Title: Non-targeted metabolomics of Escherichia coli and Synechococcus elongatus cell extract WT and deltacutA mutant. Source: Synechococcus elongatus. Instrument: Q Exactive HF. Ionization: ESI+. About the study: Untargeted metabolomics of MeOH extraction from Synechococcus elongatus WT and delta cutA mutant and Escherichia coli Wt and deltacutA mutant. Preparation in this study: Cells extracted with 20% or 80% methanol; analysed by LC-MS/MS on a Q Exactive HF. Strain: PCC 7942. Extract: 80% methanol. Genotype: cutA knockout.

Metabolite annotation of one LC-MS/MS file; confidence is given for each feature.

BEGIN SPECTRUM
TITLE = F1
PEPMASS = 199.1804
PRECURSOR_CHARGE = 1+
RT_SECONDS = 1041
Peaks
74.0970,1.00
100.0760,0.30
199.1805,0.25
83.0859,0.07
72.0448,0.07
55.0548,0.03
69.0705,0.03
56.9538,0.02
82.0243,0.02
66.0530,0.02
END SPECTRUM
Ion C11H23N2O+, likely [M+H]+ of C11H22N2O; structure open. Class: Organic carbonic acids and derivatives.
Structure candidates for C11H22N2O [M+H]+, most likely first: 3-cyclohexyl-1,1-diethylurea, CCN(CC)C(=O)NC1CCCCC1: 0.20 | something else: 0.80
Annotated peaks: 199.1805 C11H23N2O+ (precursor) | 100.0760 C5H10NO+ (loss of C6H13N) | 83.0859 C6H11+ (loss of C5H12N2O) | 74.0970 C4H12N+ (loss of C7H11NO) | 72.0448 C3H6NO+ (loss of C8H17N)

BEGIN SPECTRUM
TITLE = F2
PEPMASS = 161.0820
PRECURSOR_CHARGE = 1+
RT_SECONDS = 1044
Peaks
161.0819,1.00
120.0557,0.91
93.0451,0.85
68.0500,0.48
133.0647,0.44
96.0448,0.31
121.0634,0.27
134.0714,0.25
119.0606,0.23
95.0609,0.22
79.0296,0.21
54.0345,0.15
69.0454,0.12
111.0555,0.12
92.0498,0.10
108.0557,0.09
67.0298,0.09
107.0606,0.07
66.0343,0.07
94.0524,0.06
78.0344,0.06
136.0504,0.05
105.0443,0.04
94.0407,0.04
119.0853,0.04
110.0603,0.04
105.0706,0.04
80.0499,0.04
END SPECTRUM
The ion is C8H9N4+.
Annotated peaks: 161.0819 C8H9N4+ (precursor) | 134.0714 C7H8N3+ (loss of HCN) | 121.0634 C6H7N3+• | 120.0557 C6H6N3+ (loss of C2H3N) | 119.0606 C7H7N2+ (loss of CH2N2) | 108.0557 C5H6N3+ (loss of C3H3N) | 107.0606 C6H7N2+ (loss of C2H2N2) | 105.0443 C6H5N2+ (loss of C2H4N2) | 95.0609 C5H7N2+ (loss of C3H2N2) | 94.0407 C4H4N3+ (loss of C4H5N) | 93.0451 C5H5N2+ (loss of C3H4N2) | 92.0498 C6H6N+ (loss of C2H3N3) | 80.0499 C5H6N+ (loss of C3H3N3) | 79.0296 C4H3N2+ (loss of C4H6N2) | 78.0344 C5H4N+ (loss of C3H5N3) | 69.0454 C3H5N2+ (loss of C5H4N2) | 68.0500 C4H6N+ (loss of C4H3N3) | 67.0298 C3H3N2+ (loss of C5H6N2) | 66.0343 C4H4N+ (loss of C4H5N3) | 54.0345 C3H4N+ (loss of C5H5N3)

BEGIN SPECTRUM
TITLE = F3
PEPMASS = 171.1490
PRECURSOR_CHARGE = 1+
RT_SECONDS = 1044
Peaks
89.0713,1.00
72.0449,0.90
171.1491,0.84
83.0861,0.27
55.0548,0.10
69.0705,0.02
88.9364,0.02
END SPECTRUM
Ion C9H19N2O+, likely [M+H]+ of C9H18N2O; structure open.
Structure candidates for C9H18N2O [M+H]+, most likely first: 3-Cyclohexyl-1,1-dimethylurea, CN(C)C(=O)NC1CCCCC1: 0.28 | something else: 0.72
Annotated peaks: 171.1491 C9H19N2O+ (precursor) | 89.0713 C3H9N2O+ (loss of C6H10) | 83.0861 C6H11+ (loss of C3H8N2O) | 72.0449 C3H6NO+ (loss of C6H13N) | 55.0548 C4H7+ (loss of C5H12N2O)

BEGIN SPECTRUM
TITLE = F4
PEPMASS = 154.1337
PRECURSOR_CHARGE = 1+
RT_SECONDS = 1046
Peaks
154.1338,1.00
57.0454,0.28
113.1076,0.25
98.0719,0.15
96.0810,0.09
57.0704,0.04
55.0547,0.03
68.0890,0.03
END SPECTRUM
The ion is C8H16N3+.
Annotated peaks: 154.1338 C8H16N3+ (precursor) | 113.1076 C6H13N2+ (loss of C2H3N) | 98.0719 C4H8N3+ (loss of C4H8) | 96.0810 C6H10N+ (loss of C2H6N2) | 57.0704 C4H9+ (loss of C4H7N3) | 57.0454 C2H5N2+ (loss of C6H11N) | 55.0547 C4H7+ (loss of C4H9N3)

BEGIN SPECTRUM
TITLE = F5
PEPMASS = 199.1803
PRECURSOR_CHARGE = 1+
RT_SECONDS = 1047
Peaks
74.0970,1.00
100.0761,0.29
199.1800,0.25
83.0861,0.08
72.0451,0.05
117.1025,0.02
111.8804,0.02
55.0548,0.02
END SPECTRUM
Ion C11H23N2O+, likely [M+H]+ of C11H22N2O; structure open. Class: Organic carbonic acids and derivatives.
Structure candidates for C11H22N2O [M+H]+, most likely first: 3-cyclohexyl-1,1-diethylurea, CCN(CC)C(=O)NC1CCCCC1: 0.20 | something else: 0.80
Annotated peaks: 199.1800 C11H23N2O+ (precursor) | 100.0761 C5H10NO+ (loss of C6H13N) | 83.0861 C6H11+ (loss of C5H12N2O) | 74.0970 C4H12N+ (loss of C7H11NO) | 72.0451 C3H6NO+ (loss of C8H17N)

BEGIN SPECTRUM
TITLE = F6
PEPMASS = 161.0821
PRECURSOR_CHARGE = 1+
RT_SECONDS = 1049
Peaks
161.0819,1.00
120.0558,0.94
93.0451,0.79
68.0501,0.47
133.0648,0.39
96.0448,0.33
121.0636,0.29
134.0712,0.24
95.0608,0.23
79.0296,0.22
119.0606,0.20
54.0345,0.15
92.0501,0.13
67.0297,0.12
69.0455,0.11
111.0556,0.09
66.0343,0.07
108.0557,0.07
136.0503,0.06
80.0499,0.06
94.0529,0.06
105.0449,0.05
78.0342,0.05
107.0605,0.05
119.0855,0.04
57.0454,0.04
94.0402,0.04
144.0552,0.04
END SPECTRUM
The ion is C8H9N4+.
Annotated peaks: 161.0819 C8H9N4+ (precursor) | 134.0712 C7H8N3+ (loss of HCN) | 121.0636 C6H7N3+• | 120.0558 C6H6N3+ (loss of C2H3N) | 119.0606 C7H7N2+ (loss of CH2N2) | 108.0557 C5H6N3+ (loss of C3H3N) | 107.0605 C6H7N2+ (loss of C2H2N2) | 105.0449 C6H5N2+ (loss of C2H4N2) | 95.0608 C5H7N2+ (loss of C3H2N2) | 94.0402 C4H4N3+ (loss of C4H5N) | 93.0451 C5H5N2+ (loss of C3H4N2) | 92.0501 C6H6N+ (loss of C2H3N3) | 80.0499 C5H6N+ (loss of C3H3N3) | 79.0296 C4H3N2+ (loss of C4H6N2) | 78.0342 C5H4N+ (loss of C3H5N3) | 69.0455 C3H5N2+ (loss of C5H4N2) | 68.0501 C4H6N+ (loss of C4H3N3) | 67.0297 C3H3N2+ (loss of C5H6N2) | 66.0343 C4H4N+ (loss of C4H5N3) | 57.0454 C2H5N2+ (loss of C6H4N2) | 54.0345 C3H4N+ (loss of C5H5N3)

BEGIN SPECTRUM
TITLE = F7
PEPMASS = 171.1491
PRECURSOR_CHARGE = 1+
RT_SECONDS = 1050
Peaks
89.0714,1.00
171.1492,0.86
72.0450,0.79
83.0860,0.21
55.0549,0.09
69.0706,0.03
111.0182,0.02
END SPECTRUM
Ion C9H19N2O+, likely [M+H]+ of C9H18N2O; structure open.
Structure candidates for C9H18N2O [M+H]+, most likely first: 3-Cyclohexyl-1,1-dimethylurea, CN(C)C(=O)NC1CCCCC1: 0.28 | something else: 0.72
Annotated peaks: 171.1492 C9H19N2O+ (precursor) | 89.0714 C3H9N2O+ (loss of C6H10) | 83.0860 C6H11+ (loss of C3H8N2O) | 72.0450 C3H6NO+ (loss of C6H13N) | 55.0549 C4H7+ (loss of C5H12N2O)

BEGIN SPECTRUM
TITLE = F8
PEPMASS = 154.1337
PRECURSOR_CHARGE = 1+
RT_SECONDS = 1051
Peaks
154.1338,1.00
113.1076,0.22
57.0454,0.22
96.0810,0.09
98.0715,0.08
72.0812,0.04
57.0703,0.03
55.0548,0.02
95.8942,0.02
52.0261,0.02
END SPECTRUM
The ion is C8H16N3+.
Annotated peaks: 154.1338 C8H16N3+ (precursor) | 113.1076 C6H13N2+ (loss of C2H3N) | 98.0715 C4H8N3+ (loss of C4H8) | 96.0810 C6H10N+ (loss of C2H6N2) | 72.0812 C4H10N+ (loss of C4H6N2) | 57.0703 C4H9+ (loss of C4H7N3) | 57.0454 C2H5N2+ (loss of C6H11N) | 55.0548 C4H7+ (loss of C4H9N3)

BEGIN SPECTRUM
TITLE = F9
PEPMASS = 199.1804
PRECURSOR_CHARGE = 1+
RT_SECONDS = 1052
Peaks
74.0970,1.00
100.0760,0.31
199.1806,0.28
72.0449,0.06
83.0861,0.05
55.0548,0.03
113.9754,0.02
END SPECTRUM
Ion C11H23N2O+, likely [M+H]+ of C11H22N2O; structure open.
Structure candidates for C11H22N2O [M+H]+, most likely first: 3-cyclohexyl-1,1-diethylurea, CCN(CC)C(=O)NC1CCCCC1: 0.20 | something else: 0.80
Annotated peaks: 199.1806 C11H23N2O+ (precursor) | 100.0760 C5H10NO+ (loss of C6H13N) | 83.0861 C6H11+ (loss of C5H12N2O) | 74.0970 C4H12N+ (loss of C7H11NO) | 72.0449 C3H6NO+ (loss of C8H17N)

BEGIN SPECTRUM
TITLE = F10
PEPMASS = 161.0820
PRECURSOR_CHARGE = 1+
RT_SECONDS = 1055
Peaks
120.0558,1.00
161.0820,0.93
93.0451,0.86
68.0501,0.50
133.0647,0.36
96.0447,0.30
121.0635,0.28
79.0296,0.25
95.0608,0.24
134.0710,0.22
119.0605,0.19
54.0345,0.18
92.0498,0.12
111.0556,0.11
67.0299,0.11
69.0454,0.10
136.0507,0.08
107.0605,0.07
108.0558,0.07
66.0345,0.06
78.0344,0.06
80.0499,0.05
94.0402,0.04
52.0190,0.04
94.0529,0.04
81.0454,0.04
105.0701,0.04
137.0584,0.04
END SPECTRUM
The ion is C8H9N4+.
Annotated peaks: 161.0820 C8H9N4+ (precursor) | 134.0710 C7H8N3+ (loss of HCN) | 133.0647 C7H7N3+• | 121.0635 C6H7N3+• | 120.0558 C6H6N3+ (loss of C2H3N) | 119.0605 C7H7N2+ (loss of CH2N2) | 108.0558 C5H6N3+ (loss of C3H3N) | 107.0605 C6H7N2+ (loss of C2H2N2) | 95.0608 C5H7N2+ (loss of C3H2N2) | 94.0402 C4H4N3+ (loss of C4H5N) | 93.0451 C5H5N2+ (loss of C3H4N2) | 92.0498 C6H6N+ (loss of C2H3N3) | 80.0499 C5H6N+ (loss of C3H3N3) | 79.0296 C4H3N2+ (loss of C4H6N2) | 78.0344 C5H4N+ (loss of C3H5N3) | 69.0454 C3H5N2+ (loss of C5H4N2) | 68.0501 C4H6N+ (loss of C4H3N3) | 67.0299 C3H3N2+ (loss of C5H6N2) | 66.0345 C4H4N+ (loss of C4H5N3) | 54.0345 C3H4N+ (loss of C5H5N3) | 52.0190 C3H2N+ (loss of C5H7N3)

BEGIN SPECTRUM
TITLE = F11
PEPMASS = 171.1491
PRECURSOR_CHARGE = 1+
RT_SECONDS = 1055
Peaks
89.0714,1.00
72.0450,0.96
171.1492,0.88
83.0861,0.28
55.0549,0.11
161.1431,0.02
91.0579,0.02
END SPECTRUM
Ion C9H19N2O+, likely [M+H]+ of C9H18N2O; structure open.
Structure candidates for C9H18N2O [M+H]+, most likely first: 3-Cyclohexyl-1,1-dimethylurea, CN(C)C(=O)NC1CCCCC1: 0.28 | something else: 0.72
Annotated peaks: 171.1492 C9H19N2O+ (precursor) | 89.0714 C3H9N2O+ (loss of C6H10) | 83.0861 C6H11+ (loss of C3H8N2O) | 72.0450 C3H6NO+ (loss of C6H13N) | 55.0549 C4H7+ (loss of C5H12N2O)

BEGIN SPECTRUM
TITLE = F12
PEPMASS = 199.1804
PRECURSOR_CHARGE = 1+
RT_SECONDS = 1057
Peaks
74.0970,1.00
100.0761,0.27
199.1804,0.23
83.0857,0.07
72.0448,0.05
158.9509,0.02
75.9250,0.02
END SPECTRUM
Ion C11H23N2O+, likely [M+H]+ of C11H22N2O; structure open. Class: Organic carbonic acids and derivatives.
Structure candidates for C11H22N2O [M+H]+, most likely first: 3-cyclohexyl-1,1-diethylurea, CCN(CC)C(=O)NC1CCCCC1: 0.20 | something else: 0.80
Annotated peaks: 199.1804 C11H23N2O+ (precursor) | 100.0761 C5H10NO+ (loss of C6H13N) | 83.0857 C6H11+ (loss of C5H12N2O) | 74.0970 C4H12N+ (loss of C7H11NO) | 72.0448 C3H6NO+ (loss of C8H17N)

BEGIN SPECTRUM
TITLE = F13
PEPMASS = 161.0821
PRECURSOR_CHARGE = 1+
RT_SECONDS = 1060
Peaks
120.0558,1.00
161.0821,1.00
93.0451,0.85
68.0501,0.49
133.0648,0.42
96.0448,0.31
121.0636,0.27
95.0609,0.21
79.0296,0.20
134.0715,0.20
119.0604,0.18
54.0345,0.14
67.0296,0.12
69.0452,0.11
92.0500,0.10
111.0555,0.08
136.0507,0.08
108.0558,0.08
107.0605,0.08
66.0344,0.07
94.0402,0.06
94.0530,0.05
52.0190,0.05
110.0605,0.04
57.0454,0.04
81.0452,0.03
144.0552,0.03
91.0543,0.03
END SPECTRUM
The ion is C8H9N4+.
Annotated peaks: 161.0821 C8H9N4+ (precursor) | 134.0715 C7H8N3+ (loss of HCN) | 121.0636 C6H7N3+• | 120.0558 C6H6N3+ (loss of C2H3N) | 119.0604 C7H7N2+ (loss of CH2N2) | 108.0558 C5H6N3+ (loss of C3H3N) | 107.0605 C6H7N2+ (loss of C2H2N2) | 95.0609 C5H7N2+ (loss of C3H2N2) | 94.0402 C4H4N3+ (loss of C4H5N) | 93.0451 C5H5N2+ (loss of C3H4N2) | 92.0500 C6H6N+ (loss of C2H3N3) | 79.0296 C4H3N2+ (loss of C4H6N2) | 69.0452 C3H5N2+ (loss of C5H4N2) | 68.0501 C4H6N+ (loss of C4H3N3) | 67.0296 C3H3N2+ (loss of C5H6N2) | 66.0344 C4H4N+ (loss of C4H5N3) | 54.0345 C3H4N+ (loss of C5H5N3) | 52.0190 C3H2N+ (loss of C5H7N3)

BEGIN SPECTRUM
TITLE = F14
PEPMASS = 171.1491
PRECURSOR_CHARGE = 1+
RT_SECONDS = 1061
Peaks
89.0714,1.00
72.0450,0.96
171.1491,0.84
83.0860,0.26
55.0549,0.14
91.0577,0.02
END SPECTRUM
Ion C9H19N2O+, likely [M+H]+ of C9H18N2O; structure open.
Structure candidates for C9H18N2O [M+H]+, most likely first: 3-Cyclohexyl-1,1-dimethylurea, CN(C)C(=O)NC1CCCCC1: 0.28 | something else: 0.72
Annotated peaks: 171.1491 C9H19N2O+ (precursor) | 89.0714 C3H9N2O+ (loss of C6H10) | 83.0860 C6H11+ (loss of C3H8N2O) | 72.0450 C3H6NO+ (loss of C6H13N) | 55.0549 C4H7+ (loss of C5H12N2O)

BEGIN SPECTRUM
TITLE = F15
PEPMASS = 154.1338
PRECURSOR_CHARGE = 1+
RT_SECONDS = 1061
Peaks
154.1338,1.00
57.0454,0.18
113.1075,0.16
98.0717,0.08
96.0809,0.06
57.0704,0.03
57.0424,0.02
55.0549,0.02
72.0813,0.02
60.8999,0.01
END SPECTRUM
The ion is C8H16N3+.
Annotated peaks: 154.1338 C8H16N3+ (precursor) | 113.1075 C6H13N2+ (loss of C2H3N) | 98.0717 C4H8N3+ (loss of C4H8) | 96.0809 C6H10N+ (loss of C2H6N2) | 72.0813 C4H10N+ (loss of C4H6N2) | 57.0704 C4H9+ (loss of C4H7N3) | 57.0454 C2H5N2+ (loss of C6H11N) | 55.0549 C4H7+ (loss of C4H9N3)

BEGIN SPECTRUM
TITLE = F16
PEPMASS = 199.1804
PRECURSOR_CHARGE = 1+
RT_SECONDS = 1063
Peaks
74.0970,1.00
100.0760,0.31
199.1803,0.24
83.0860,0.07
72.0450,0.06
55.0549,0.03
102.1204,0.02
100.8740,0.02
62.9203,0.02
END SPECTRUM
Ion C11H23N2O+, likely [M+H]+ of C11H22N2O; structure open. Class: Organic carbonic acids and derivatives.
Structure candidates for C11H22N2O [M+H]+, most likely first: 3-cyclohexyl-1,1-diethylurea, CCN(CC)C(=O)NC1CCCCC1: 0.20 | something else: 0.80
Annotated peaks: 199.1803 C11H23N2O+ (precursor) | 100.0760 C5H10NO+ (loss of C6H13N) | 83.0860 C6H11+ (loss of C5H12N2O) | 74.0970 C4H12N+ (loss of C7H11NO) | 72.0450 C3H6NO+ (loss of C8H17N)

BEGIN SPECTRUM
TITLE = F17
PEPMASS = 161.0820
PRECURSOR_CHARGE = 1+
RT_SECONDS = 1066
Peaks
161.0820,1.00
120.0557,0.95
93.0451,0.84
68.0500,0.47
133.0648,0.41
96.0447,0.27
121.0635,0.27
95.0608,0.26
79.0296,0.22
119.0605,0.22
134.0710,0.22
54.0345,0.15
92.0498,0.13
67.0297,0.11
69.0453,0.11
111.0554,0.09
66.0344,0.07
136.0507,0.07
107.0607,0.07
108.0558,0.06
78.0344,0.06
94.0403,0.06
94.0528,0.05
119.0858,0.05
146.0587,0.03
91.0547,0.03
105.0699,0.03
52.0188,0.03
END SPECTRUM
The ion is C8H9N4+.
Annotated peaks: 161.0820 C8H9N4+ (precursor) | 134.0710 C7H8N3+ (loss of HCN) | 121.0635 C6H7N3+• | 120.0557 C6H6N3+ (loss of C2H3N) | 119.0605 C7H7N2+ (loss of CH2N2) | 108.0558 C5H6N3+ (loss of C3H3N) | 107.0607 C6H7N2+ (loss of C2H2N2) | 95.0608 C5H7N2+ (loss of C3H2N2) | 94.0403 C4H4N3+ (loss of C4H5N) | 93.0451 C5H5N2+ (loss of C3H4N2) | 92.0498 C6H6N+ (loss of C2H3N3) | 79.0296 C4H3N2+ (loss of C4H6N2) | 78.0344 C5H4N+ (loss of C3H5N3) | 69.0453 C3H5N2+ (loss of C5H4N2) | 68.0500 C4H6N+ (loss of C4H3N3) | 67.0297 C3H3N2+ (loss of C5H6N2) | 66.0344 C4H4N+ (loss of C4H5N3) | 54.0345 C3H4N+ (loss of C5H5N3)

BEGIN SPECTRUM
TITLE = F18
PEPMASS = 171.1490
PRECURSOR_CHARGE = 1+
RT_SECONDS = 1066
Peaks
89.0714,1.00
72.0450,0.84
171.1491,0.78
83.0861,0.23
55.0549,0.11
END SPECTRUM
Ion C9H19N2O+, likely [M+H]+ of C9H18N2O; structure open.
Structure candidates for C9H18N2O [M+H]+, most likely first: 3-Cyclohexyl-1,1-dimethylurea, CN(C)C(=O)NC1CCCCC1: 0.28 | something else: 0.72
Annotated peaks: 171.1491 C9H19N2O+ (precursor) | 89.0714 C3H9N2O+ (loss of C6H10) | 83.0861 C6H11+ (loss of C3H8N2O) | 72.0450 C3H6NO+ (loss of C6H13N) | 55.0549 C4H7+ (loss of C5H12N2O)

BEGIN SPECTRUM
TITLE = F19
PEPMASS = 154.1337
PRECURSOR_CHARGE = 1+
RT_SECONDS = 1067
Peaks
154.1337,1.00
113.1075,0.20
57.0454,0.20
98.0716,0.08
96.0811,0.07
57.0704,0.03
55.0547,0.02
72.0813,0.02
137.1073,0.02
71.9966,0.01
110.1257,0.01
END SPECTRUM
The ion is C8H16N3+.
Annotated peaks: 154.1337 C8H16N3+ (precursor) | 137.1073 C8H13N2+ (loss of NH3) | 113.1075 C6H13N2+ (loss of C2H3N) | 98.0716 C4H8N3+ (loss of C4H8) | 96.0811 C6H10N+ (loss of C2H6N2) | 72.0813 C4H10N+ (loss of C4H6N2) | 57.0704 C4H9+ (loss of C4H7N3) | 57.0454 C2H5N2+ (loss of C6H11N) | 55.0547 C4H7+ (loss of C4H9N3)

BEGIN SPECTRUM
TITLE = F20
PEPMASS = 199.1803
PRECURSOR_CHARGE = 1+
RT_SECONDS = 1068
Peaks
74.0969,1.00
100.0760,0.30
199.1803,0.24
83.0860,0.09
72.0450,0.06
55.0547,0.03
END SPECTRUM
Ion C11H23N2O+, likely [M+H]+ of C11H22N2O; structure open. Class: Organic carbonic acids and derivatives.
Structure candidates for C11H22N2O [M+H]+, most likely first: 3-cyclohexyl-1,1-diethylurea, CCN(CC)C(=O)NC1CCCCC1: 0.20 | something else: 0.80
Annotated peaks: 199.1803 C11H23N2O+ (precursor) | 100.0760 C5H10NO+ (loss of C6H13N) | 83.0860 C6H11+ (loss of C5H12N2O) | 74.0969 C4H12N+ (loss of C7H11NO) | 72.0450 C3H6NO+ (loss of C8H17N)
